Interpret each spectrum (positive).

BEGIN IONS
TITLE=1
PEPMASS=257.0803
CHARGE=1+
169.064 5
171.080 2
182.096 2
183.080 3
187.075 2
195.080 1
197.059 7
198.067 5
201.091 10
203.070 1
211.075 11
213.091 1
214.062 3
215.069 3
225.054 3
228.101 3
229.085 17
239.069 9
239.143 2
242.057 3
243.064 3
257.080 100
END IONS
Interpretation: The ion is C15H13O4+. Confidence 1.00. It comes off at 3.9 min.
Fragment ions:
257.080 = precursor
243.064 = C14H11O4+ (loss of CH2)
242.057 = C14H10O4+•
239.069 = C15H11O3+ (loss of H2O)
229.085 = C14H13O3+ (loss of CO)
225.054 = C14H9O3+ (loss of CH4O)
215.069 = C13H11O3+ (loss of C2H2O)
214.062 = C13H10O3+•
213.091 = C14H13O2+ (loss of CO2)
211.075 = C14H11O2+ (loss of CH2O2)
203.070 = C12H11O3+ (loss of C3H2O)
201.091 = C13H13O2+ (loss of C2O2)
198.067 = C13H10O2+•
197.059 = C13H9O2+ (loss of C2H4O2)
195.080 = C14H11O+ (loss of CH2O3)
187.075 = C12H11O2+ (loss of C3H2O2)
183.080 = C13H11O+ (loss of C2H2O3)
171.080 = C12H11O+ (loss of C3H2O3)
169.064 = C12H9O+ (loss of C3H4O3)

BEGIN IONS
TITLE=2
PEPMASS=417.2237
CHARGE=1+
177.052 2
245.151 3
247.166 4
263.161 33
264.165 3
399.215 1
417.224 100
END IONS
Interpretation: Likely formula C22H34O6 ([M+Na]+, ion C22H34NaO6+). Likely class: Prenol lipids. Confidence 0.98. It comes off at 3.9 min.
Fragment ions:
417.224 = precursor
263.161 = C14H24NaO3+ (loss of C8H10O3)
247.166 = C14H24NaO2+ (loss of C8H10O4)
245.151 = C14H22NaO2+ (loss of C8H12O4)
177.052 = C8H10NaO3+
Structure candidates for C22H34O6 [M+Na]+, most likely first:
Guignardone W, COC1CC(O)C2=C(CC3C(C(C)=CCC(O)C(C)(C)O)CCC3(C)O2)C1=O (0.15)
none of these (0.85)

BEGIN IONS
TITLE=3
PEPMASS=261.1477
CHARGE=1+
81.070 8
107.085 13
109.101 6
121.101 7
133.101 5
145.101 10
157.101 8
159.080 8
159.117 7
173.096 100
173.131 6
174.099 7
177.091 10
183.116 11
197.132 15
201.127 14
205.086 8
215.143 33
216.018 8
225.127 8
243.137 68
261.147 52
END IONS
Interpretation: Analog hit: Terrecyclic Acid | C=C1C(=O)CC2C3CCC(C(=O)O)C12CC3(C)C | [M+H]+ | delta +12.0000 | +C. Ion C16H21O3+, neutral C16H20O3. The scaffold is a hypothesis. It comes off at 3.9 min.
Fragment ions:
261.147 = precursor
243.137 = C16H19O2+ (loss of H2O)
225.127 = C16H17O+ (loss of 2 H2O)
215.143 = C15H19O+ (loss of CH2O2)
205.086 = C12H13O3+ (loss of C4H8)
201.127 = C14H17O+ (loss of C2H4O2)
197.132 = C15H17+ (loss of CH2O2 + H2O)
183.116 = C14H15+ (loss of C2H6O3)
177.091 = C11H13O2+ (loss of C5H8O)
173.096 = C12H13O+ (loss of C4H8O2)
159.117 = C12H15+ (loss of C4H6O3)
159.080 = C11H11O+ (loss of C5H10O2)
157.101 = C12H13+ (loss of C4H8O3)
145.101 = C11H13+ (loss of C5H8O3)
107.085 = C8H11+ (loss of C8H10O3)

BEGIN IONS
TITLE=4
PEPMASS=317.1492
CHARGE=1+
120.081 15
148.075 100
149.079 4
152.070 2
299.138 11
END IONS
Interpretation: Ion formula probably C17H21N2O4+. Confidence 0.81. It comes off at 3.8 min.
Fragment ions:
299.138 = C17H19N2O3+ (loss of H2O)
148.075 = C9H10NO+ (loss of C8H11NO3)
120.081 = C8H10N+ (loss of C9H11NO4)

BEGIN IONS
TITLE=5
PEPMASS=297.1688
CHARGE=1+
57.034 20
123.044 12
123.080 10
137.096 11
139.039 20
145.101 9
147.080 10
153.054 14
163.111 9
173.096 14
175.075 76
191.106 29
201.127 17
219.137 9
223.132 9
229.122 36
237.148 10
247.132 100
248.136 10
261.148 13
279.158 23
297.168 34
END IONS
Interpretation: The ion is C16H25O5+. Confidence 0.98. It comes off at 3.9 min.
Fragment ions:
297.168 = precursor
279.158 = C16H23O4+ (loss of H2O)
261.148 = C16H21O3+ (loss of 2 H2O)
247.132 = C15H19O3+ (loss of CH6O2)
237.148 = C14H21O3+ (loss of C2H4O2)
229.122 = C15H17O2+ (loss of CH8O3)
223.132 = C13H19O3+ (loss of C3H6O2)
219.137 = C14H19O2+ (loss of C2H6O3)
201.127 = C14H17O+ (loss of C2H8O4)
191.106 = C12H15O2+ (loss of C4H10O3)
163.111 = C11H15O+ (loss of C5H10O4)
153.054 = C8H9O3+ (loss of C8H16O2)
147.080 = C10H11O+ (loss of C6H14O4)
145.101 = C11H13+ (loss of C5H12O5)
139.039 = C7H7O3+ (loss of C9H18O2)
137.096 = C9H13O+ (loss of C7H12O4)
123.080 = C8H11O+ (loss of C8H14O4)
123.044 = C7H7O2+ (loss of C9H18O3)
57.034 = C3H5O+

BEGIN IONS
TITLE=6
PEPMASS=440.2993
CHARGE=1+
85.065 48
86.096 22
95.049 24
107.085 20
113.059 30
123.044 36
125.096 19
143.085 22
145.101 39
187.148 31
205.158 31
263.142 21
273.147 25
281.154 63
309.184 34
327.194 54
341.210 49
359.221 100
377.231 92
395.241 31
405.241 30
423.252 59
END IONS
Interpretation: The ion is C24H42NO6+. Likely class: Prenol lipids. Confidence 0.99. It comes off at 3.9 min.
Fragment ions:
395.241 = C22H35O6+ (loss of C2H7N)
377.231 = C22H33O5+ (loss of C2H9NO)
359.221 = C22H31O4+ (loss of C2H11NO2)
341.210 = C22H29O3+ (loss of C2H13NO3)
327.194 = C21H27O3+ (loss of C3H15NO3)
309.184 = C21H25O2+ (loss of C3H17NO4)
205.158 = C14H21O+
187.148 = C14H19+
145.101 = C11H13+
143.085 = C11H11+
125.096 = C8H13O+
123.044 = C7H7O2+
113.059 = C6H9O2+
107.085 = C8H11+
95.049 = C6H7O+
85.065 = C5H9O+

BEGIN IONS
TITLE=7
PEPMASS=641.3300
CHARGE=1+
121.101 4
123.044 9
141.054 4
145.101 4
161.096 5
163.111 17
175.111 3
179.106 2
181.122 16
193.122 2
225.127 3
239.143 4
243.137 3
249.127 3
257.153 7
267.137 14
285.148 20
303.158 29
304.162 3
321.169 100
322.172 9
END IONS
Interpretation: The ion is C36H49O10+. Confidence 0.93. It comes off at 3.9 min.
Fragment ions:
321.169 = C18H25O5+
303.158 = C18H23O4+
285.148 = C18H21O3+
267.137 = C18H19O2+
257.153 = C17H21O2+
239.143 = C17H19O+
181.122 = C11H17O2+
163.111 = C11H15O+
161.096 = C11H13O+
145.101 = C11H13+
141.054 = C7H9O3+
123.044 = C7H7O2+

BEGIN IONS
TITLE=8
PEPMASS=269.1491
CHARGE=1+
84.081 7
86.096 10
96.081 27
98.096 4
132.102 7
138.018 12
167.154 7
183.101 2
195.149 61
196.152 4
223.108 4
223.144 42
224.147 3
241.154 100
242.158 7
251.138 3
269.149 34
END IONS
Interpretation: Likely formula C13H20N2O4 ([M+H]+, ion C13H21N2O4+). Confidence 0.96. It comes off at 4.0 min.
Fragment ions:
269.149 = precursor
241.154 = C12H21N2O3+ (loss of CO)
223.144 = C12H19N2O2+ (loss of CH2O2)
223.108 = C11H15N2O3+ (loss of C2H6O)
195.149 = C11H19N2O+ (loss of C2H2O3)
167.154 = C10H19N2+ (loss of C3H2O4)
138.018 = C6H4NO3+ (loss of C7H17NO)
132.102 = C6H14NO2+ (loss of C7H7NO2)
98.096 = C6H12N+ (loss of C7H9NO4)
96.081 = C6H10N+ (loss of C7H11NO4)
86.096 = C5H12N+ (loss of C8H9NO4)
84.081 = C5H10N+ (loss of C8H11NO4)
Structure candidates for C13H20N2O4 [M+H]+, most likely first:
Gramipiperazine B, CCC(C)C1NC(=O)C2CCCC(C(=O)O)N2C1=O (0.25)
CC(C)CC1NC(=O)C2CCCC(C(=O)O)N2C1=O (in silico) (0.03)
none of these (0.72)

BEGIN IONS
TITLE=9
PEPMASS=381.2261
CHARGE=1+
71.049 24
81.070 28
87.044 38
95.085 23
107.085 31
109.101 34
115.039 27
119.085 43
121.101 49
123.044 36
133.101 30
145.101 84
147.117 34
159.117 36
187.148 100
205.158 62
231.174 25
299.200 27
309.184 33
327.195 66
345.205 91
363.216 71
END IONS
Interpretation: The ion is C21H33O6+. Likely class: Prenol lipids. Confidence 1.00. It comes off at 3.9 min.
Fragment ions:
363.216 = C21H31O5+ (loss of H2O)
345.205 = C21H29O4+ (loss of 2 H2O)
327.195 = C21H27O3+ (loss of 3 H2O)
309.184 = C21H25O2+ (loss of H8O4)
299.200 = C20H27O2+ (loss of CH6O4)
231.174 = C16H23O+ (loss of C5H10O5)
205.158 = C14H21O+ (loss of C7H12O5)
187.148 = C14H19+ (loss of C7H14O6)
159.117 = C12H15+
145.101 = C11H13+
123.044 = C7H7O2+
119.085 = C9H11+
115.039 = C5H7O3+
109.101 = C8H13+
107.085 = C8H11+
95.085 = C7H11+
87.044 = C4H7O2+
81.070 = C6H9+
71.049 = C4H7O+

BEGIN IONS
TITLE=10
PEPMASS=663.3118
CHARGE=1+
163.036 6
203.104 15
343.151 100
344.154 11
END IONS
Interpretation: The ion is C36H48NaO10+. Confidence 0.92. It comes off at 3.9 min.
Fragment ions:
343.151 = C18H24NaO5+
203.104 = C11H16NaO2+
163.036 = C7H8NaO3+

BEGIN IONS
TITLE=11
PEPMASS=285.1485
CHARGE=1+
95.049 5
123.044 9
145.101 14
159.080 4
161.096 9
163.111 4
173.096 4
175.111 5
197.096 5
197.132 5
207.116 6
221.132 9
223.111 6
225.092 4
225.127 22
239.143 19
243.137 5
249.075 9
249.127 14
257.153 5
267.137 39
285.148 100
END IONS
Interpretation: The ion is C18H21O3+. Confidence 1.00. Co-elutes with scan 7, which gives this ion as a fragment: possibly formed in the source. It comes off at 3.9 min.
Fragment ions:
285.148 = precursor
267.137 = C18H19O2+ (loss of H2O)
257.153 = C17H21O2+ (loss of CO)
249.127 = C18H17O+ (loss of 2 H2O)
243.137 = C16H19O2+ (loss of C2H2O)
239.143 = C17H19O+ (loss of CH2O2)
225.127 = C16H17O+ (loss of C2H4O2)
223.111 = C16H15O+ (loss of C2H6O2)
221.132 = C17H17+ (loss of CH2O2 + H2O)
207.116 = C16H15+ (loss of C2H6O3)
197.132 = C15H17+ (loss of C3H4O3)
197.096 = C14H13O+ (loss of C4H8O2)
175.111 = C12H15O+ (loss of C6H6O2)
173.096 = C12H13O+ (loss of C6H8O2)
163.111 = C11H15O+ (loss of C7H6O2)
161.096 = C11H13O+ (loss of C7H8O2)
159.080 = C11H11O+ (loss of C7H10O2)
145.101 = C11H13+ (loss of C7H8O3)
123.044 = C7H7O2+ (loss of C11H14O)
95.049 = C6H7O+ (loss of C12H14O2)

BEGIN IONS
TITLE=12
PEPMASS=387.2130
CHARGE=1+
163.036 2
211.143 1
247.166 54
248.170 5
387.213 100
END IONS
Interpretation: Likely formula C21H32O5 ([M+Na]+, ion C21H32NaO5+). Confidence 0.98. It comes off at 3.9 min.
Fragment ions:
387.213 = precursor
247.166 = C14H24NaO2+ (loss of C7H8O3)
Structure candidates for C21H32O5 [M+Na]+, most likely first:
Talarolutin B, CC1CC(=O)C2=C(O1)OC1(C)CCC3C(C)(C)C(O)CC(O)C3(C)C1C2 (0.22)
Tricycloalternarene 6a, CC(CCC(O)C(C)(C)O)C1=CCC2(C)OC3=C(CC12)C(=O)CCC3O (0.11)
Tricycloalternarene E, CC(CO)CCCC(C)C1=CCC2(C)OC3=C(CC12O)C(=O)C(O)CC3 (0.11)
Tricycloalternarene 6b, CC(CCC(O)C(C)(C)O)C1=CCC2(C)OC3=C(CC12)C(=O)C(O)CC3 (0.08)
none of these (0.48)

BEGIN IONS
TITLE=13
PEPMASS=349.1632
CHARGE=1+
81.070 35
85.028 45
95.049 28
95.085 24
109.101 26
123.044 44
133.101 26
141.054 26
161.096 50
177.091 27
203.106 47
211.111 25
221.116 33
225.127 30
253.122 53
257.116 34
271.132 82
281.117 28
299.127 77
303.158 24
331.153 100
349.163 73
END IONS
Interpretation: The ion is C19H25O6+. Confidence 0.98. It comes off at 4.0 min.
Fragment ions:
349.163 = precursor
331.153 = C19H23O5+ (loss of H2O)
303.158 = C18H23O4+ (loss of CH2O2)
299.127 = C18H19O4+ (loss of CH6O2)
281.117 = C18H17O3+ (loss of CH8O3)
271.132 = C17H19O3+ (loss of C2H6O3)
257.116 = C16H17O3+ (loss of C3H8O3)
253.122 = C17H17O2+ (loss of C2H8O4)
225.127 = C16H17O+ (loss of C3H8O5)
221.116 = C13H17O3+ (loss of C6H8O3)
211.111 = C15H15O+ (loss of C4H10O5)
203.106 = C13H15O2+ (loss of C6H10O4)
177.091 = C11H13O2+ (loss of C8H12O4)
161.096 = C11H13O+ (loss of C8H12O5)
141.054 = C7H9O3+
123.044 = C7H7O2+
109.101 = C8H13+
95.085 = C7H11+
95.049 = C6H7O+
85.028 = C4H5O2+
81.070 = C6H9+

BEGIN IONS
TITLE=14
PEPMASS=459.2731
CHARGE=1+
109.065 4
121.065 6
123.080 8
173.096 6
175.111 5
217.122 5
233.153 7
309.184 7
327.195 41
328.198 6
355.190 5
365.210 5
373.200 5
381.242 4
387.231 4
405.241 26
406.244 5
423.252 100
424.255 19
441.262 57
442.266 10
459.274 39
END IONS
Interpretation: The ion is C27H39O6+. Likely class: Steroids and steroid derivatives. Confidence 0.99. It comes off at 4.0 min.
Fragment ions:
459.274 = precursor
441.262 = C27H37O5+ (loss of H2O)
423.252 = C27H35O4+ (loss of 2 H2O)
405.241 = C27H33O3+ (loss of 3 H2O)
381.242 = C25H33O3+ (loss of C2H6O3)
373.200 = C22H29O5+ (loss of C5H10O)
365.210 = C24H29O3+ (loss of C3H10O3)
355.190 = C22H27O4+ (loss of C5H12O2)
327.195 = C21H27O3+ (loss of C6H12O3)
309.184 = C21H25O2+ (loss of C6H14O4)
233.153 = C15H21O2+
217.122 = C14H17O2+
175.111 = C12H15O+
173.096 = C12H13O+
123.080 = C8H11O+
121.065 = C8H9O+
109.065 = C7H9O+

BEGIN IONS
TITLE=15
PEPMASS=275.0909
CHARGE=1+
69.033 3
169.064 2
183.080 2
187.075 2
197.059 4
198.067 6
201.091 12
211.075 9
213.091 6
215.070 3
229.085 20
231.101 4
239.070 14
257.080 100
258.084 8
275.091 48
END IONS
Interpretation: The ion is C15H15O5+. Likely class: Benzopyrans. Confidence 1.00. It comes off at 3.9 min.
Fragment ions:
275.091 = precursor
257.080 = C15H13O4+ (loss of H2O)
239.070 = C15H11O3+ (loss of 2 H2O)
229.085 = C14H13O3+ (loss of CH2O2)
213.091 = C14H13O2+ (loss of CH2O3)
211.075 = C14H11O2+ (loss of CH2O2 + H2O)
201.091 = C13H13O2+ (loss of C2H2O3)

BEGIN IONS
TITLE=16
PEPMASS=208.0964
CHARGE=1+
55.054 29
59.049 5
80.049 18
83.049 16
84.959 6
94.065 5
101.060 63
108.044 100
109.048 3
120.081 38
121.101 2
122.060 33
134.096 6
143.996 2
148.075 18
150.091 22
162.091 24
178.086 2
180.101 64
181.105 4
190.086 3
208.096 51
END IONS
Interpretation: The ion is C11H14NO3+. Confidence 0.99. It comes off at 3.9 min.
Fragment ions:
208.096 = precursor
180.101 = C10H14NO2+ (loss of CO)
162.091 = C10H12NO+ (loss of CH2O2)
150.091 = C9H12NO+ (loss of C2H2O2)
148.075 = C9H10NO+ (loss of C2H4O2)
134.096 = C9H12N+ (loss of C2H2O3)
122.060 = C7H8NO+ (loss of C4H6O2)
120.081 = C8H10N+ (loss of C3H4O3)
108.044 = C6H6NO+ (loss of C5H8O2)
101.060 = C5H9O2+ (loss of C6H5NO)
94.065 = C6H8N+ (loss of C5H6O3)
83.049 = C5H7O+ (loss of C6H7NO2)
80.049 = C5H6N+ (loss of C6H8O3)
59.049 = C3H7O+ (loss of C8H7NO2)
55.054 = C4H7+ (loss of C7H7NO3)
Structure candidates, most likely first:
5-[2-formyl-5-(hydroxymethyl)pyrrol-1-yl]pentanoic acid, O=Cc1ccc(CO)n1CCCCC(=O)O as [M+H-H2O]+ (in silico) (0.06)
CC(C)C1C(=O)OCc2ccc(C=O)n21 as [M+H]+ (0.06)
CC(CC(=O)O)Cn1c(C=O)ccc1CO as [M+H-H2O]+ (in silico) (0.03)
none of these (0.85)

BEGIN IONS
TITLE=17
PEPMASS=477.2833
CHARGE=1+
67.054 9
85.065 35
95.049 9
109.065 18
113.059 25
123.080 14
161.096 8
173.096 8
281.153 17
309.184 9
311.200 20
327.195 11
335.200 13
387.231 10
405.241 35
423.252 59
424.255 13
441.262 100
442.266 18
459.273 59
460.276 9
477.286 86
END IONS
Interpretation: The ion is C27H41O7+. Confidence 1.00. It comes off at 3.9 min.
Fragment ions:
477.286 = precursor
459.273 = C27H39O6+ (loss of H2O)
441.262 = C27H37O5+ (loss of 2 H2O)
423.252 = C27H35O4+ (loss of 3 H2O)
405.241 = C27H33O3+ (loss of H8O4)
387.231 = C27H31O2+ (loss of H10O5)
327.195 = C21H27O3+ (loss of C6H14O4)
311.200 = C21H27O2+ (loss of C6H14O5)
173.096 = C12H13O+
161.096 = C11H13O+
123.080 = C8H11O+
113.059 = C6H9O2+
109.065 = C7H9O+
95.049 = C6H7O+
85.065 = C5H9O+
67.054 = C5H7+

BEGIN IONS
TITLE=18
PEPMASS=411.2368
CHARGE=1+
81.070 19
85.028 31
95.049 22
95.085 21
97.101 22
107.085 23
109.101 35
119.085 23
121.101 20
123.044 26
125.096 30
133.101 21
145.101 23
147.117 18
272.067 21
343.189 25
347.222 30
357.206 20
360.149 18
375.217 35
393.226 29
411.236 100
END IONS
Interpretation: Best formula C22H34O7 as [M+H]+; not identified further. It comes off at 4.0 min.
Fragment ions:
411.236 = precursor
393.226 = C22H33O6+ (loss of H2O)
375.217 = C22H31O5+ (loss of 2 H2O)
357.206 = C22H29O4+ (loss of 3 H2O)
347.222 = C21H31O4+ (loss of CH2O2 + H2O)
343.189 = C21H27O4+ (loss of CH8O3)
145.101 = C11H13+
125.096 = C8H13O+
123.044 = C7H7O2+
119.085 = C9H11+
109.101 = C8H13+
107.085 = C8H11+
97.101 = C7H13+
95.085 = C7H11+
95.049 = C6H7O+
85.028 = C4H5O2+
81.070 = C6H9+

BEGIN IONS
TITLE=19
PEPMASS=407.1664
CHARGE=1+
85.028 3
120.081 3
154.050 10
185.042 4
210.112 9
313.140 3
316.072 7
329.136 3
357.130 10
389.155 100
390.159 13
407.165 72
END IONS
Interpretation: Likely formula C19H28O8 ([M+Na]+, ion C19H28NaO8+). Confidence 0.95. It comes off at 4.0 min.
Fragment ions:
407.165 = precursor
389.155 = C19H26NaO7+ (loss of H2O)

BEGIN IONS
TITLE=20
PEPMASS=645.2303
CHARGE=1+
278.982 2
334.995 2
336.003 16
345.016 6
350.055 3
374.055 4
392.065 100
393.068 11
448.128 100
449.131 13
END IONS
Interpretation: Not annotated. It comes off at 4.0 min.

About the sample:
Source: Alternaria
Acquired on: Q Exactive
Preparation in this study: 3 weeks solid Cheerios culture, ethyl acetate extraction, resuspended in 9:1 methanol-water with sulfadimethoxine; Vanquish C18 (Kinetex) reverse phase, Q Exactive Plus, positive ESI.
Extract: ethyl acetate
Method: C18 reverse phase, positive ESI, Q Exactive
Time: 3 weeks
Material: fungal culture extract
Dataset: Chemical and Genetic Fungal Diversity
